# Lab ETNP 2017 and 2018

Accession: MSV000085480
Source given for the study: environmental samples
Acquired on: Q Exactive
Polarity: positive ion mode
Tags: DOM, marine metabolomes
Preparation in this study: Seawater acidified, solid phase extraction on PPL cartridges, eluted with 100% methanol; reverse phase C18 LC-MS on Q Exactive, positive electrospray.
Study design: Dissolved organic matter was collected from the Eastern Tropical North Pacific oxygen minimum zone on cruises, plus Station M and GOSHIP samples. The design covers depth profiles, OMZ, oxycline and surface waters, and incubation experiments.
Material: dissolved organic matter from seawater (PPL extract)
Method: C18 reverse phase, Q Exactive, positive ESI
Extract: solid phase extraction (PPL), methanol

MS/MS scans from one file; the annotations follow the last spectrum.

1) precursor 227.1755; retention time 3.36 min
83.0857 38
100.1121 999 C6H14N+
209.1649 316 C12H21N2O+
227.1750 472 precursor
2) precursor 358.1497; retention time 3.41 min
103.0390 508 C4H7O3+
114.0914 999
133.0863 328 C6H13O3+
228.1597 581 C12H22NO3+
245.1858 356
259.0952 387
277.1070 566 C15H17O5+
287.0921 284 C16H15O5+
295.1174 513 C15H19O6+
305.1023 659 C16H17O6+
305.1385 315
323.1133 974 C16H19O7+
340.1391 355 C16H22NO7+
341.1240 758 C16H21O8+
3) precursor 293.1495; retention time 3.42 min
124.0756 36 C7H10NO+
136.0759 40 C8H10NO+
138.0914 43 C8H12NO+
173.0961 27 C12H13O+
201.0912 27 C13H13O2+
247.1441 46 C14H19N2O2+
248.1280 39 C14H18NO3+
258.1124 38 C15H16NO3+
261.0864 50
261.1241 58 C14H17N2O3+
275.1032 53
275.1389 171 C15H19N2O3+
276.1229 57 C15H18NO4+
293.1505 999 precursor

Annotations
1 (227.1755): Composition C12H23N2O2+; not identified further.
2 (358.1497): Composition C16H24NO8+; not identified further.
3 (293.1495): Composition C15H21N2O4+; not identified further. Possibly formed in the source.
